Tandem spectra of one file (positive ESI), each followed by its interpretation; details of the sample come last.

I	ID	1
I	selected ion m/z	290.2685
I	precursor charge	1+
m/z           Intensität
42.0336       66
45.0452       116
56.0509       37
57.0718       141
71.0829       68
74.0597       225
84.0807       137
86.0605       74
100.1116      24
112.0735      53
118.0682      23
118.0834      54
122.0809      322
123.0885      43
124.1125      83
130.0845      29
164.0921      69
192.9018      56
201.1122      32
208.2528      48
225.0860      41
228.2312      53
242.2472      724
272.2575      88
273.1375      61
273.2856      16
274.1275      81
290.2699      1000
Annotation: Fragment formulas: 242.2472 C15H32NO+, 122.0809 C4H12NO3+, 84.0807 C5H10N+, 74.0597 C3H8NO+. The ion is C16H36NO3+. Confidence 0.99. RT = 3389 s

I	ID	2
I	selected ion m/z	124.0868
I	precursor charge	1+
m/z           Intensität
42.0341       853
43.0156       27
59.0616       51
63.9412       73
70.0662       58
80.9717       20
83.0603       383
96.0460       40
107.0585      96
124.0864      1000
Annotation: The ion is C6H10N3+. Confidence 1.00. RT = 3403 s

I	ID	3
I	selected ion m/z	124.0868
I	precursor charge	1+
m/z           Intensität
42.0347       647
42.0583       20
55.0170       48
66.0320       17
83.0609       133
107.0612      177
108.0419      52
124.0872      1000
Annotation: The ion is C6H10N3+. Confidence 1.00. RT = 3404 s

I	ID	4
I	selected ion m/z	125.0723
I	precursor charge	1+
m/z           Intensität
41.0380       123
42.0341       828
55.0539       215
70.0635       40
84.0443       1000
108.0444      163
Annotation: The ion is C6H9N2O+. Confidence 0.91. RT = 3407 s

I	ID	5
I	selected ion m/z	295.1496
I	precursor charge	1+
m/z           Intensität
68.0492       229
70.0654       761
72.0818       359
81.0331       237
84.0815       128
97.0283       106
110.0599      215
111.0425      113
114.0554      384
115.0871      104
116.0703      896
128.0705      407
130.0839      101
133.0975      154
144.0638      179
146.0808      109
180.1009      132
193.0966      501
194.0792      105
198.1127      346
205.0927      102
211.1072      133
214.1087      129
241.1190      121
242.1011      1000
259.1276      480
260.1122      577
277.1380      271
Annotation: Ion C11H23N2O7+, likely [M+H]+ of C11H22N2O7; structure open. Class: Carboxylic acids and derivatives. Confidence 0.97. RT = 3409 s.
Possible structures for C11H22N2O7 [M+H]+ (probability): NCCCC(NCC(=O)C(O)C(O)C(O)CO)C(=O)O (0.18); NC(CCCNCC(=O)C(O)C(O)C(O)CO)C(=O)O (in silico) (0.08); none of these (0.74)

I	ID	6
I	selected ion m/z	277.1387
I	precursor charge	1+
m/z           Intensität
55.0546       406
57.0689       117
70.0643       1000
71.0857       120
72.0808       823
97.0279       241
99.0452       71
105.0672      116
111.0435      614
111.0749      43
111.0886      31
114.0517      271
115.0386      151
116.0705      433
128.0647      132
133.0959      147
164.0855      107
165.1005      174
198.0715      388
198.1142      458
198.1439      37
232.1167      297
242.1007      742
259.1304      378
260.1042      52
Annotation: Ion formula probably C11H21N2O6+. Confidence 0.63. RT = 3428 s

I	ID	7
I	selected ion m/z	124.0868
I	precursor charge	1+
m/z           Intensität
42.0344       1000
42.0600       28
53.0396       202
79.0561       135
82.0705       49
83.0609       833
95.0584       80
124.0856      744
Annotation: The ion is C6H10N3+. Confidence 1.00. RT = 3437 s

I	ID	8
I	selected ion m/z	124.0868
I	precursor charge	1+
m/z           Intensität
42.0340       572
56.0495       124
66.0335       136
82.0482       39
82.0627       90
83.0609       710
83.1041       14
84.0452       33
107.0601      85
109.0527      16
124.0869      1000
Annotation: The ion is C6H10N3+. Confidence 1.00. RT = 3438 s

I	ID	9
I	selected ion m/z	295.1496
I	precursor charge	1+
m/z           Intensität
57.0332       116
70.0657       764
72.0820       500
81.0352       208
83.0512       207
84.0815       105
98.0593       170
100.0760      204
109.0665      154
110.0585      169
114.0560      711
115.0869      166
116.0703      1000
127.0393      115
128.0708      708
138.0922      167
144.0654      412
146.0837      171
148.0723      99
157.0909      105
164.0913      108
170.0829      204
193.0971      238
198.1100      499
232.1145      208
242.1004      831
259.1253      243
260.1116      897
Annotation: Ion C11H23N2O7+, likely [M+H]+ of C11H22N2O7; structure open. Class: Carboxylic acids and derivatives. Confidence 0.96. RT = 3443 s.
Possible structures for C11H22N2O7 [M+H]+ (probability): NCCCC(NCC(=O)C(O)C(O)C(O)CO)C(=O)O (0.18); NC(CCCNCC(=O)C(O)C(O)C(O)CO)C(=O)O (in silico) (0.08); none of these (0.74)

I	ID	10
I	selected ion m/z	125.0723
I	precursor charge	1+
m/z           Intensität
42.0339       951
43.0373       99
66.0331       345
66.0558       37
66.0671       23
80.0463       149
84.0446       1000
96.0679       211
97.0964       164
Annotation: Fragments: 84.0446 C4H6NO+, 42.0339 C2H4N+. The ion is C6H9N2O+. Confidence 0.91. RT = 3457 s

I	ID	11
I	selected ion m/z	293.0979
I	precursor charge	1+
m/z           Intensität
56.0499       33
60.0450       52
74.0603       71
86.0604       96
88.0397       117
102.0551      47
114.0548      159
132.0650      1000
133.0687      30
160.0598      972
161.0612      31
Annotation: Putatively EDTA (C10H16N2O8, [M+H]+): O=C(O)CN(CCN(CC(=O)O)CC(=O)O)CC(=O)O. Belongs to Organic acids and derivatives / Carboxylic acids and derivatives. RT = 3471 s

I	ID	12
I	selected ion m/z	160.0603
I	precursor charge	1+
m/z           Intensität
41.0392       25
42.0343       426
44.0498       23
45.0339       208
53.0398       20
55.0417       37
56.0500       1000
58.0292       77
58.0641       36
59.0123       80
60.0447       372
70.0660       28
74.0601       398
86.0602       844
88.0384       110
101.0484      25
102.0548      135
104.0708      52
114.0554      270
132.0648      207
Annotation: Assigned ions: 86.0602 C4H8NO+, 74.0601 C3H8NO+, 56.0500 C3H6N+, 42.0343 C2H4N+. The ion is C6H10NO4+. Class: Carboxylic acids and derivatives. Confidence 0.99. RT = 3472 s

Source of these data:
Sample origin: Homo sapiens
Instrument: 6545 Q-TOF LC/MS
This injection: dose: 8 uL injection
Title: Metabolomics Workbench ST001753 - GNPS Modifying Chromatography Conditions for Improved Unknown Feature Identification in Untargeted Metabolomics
Tags: GNPS
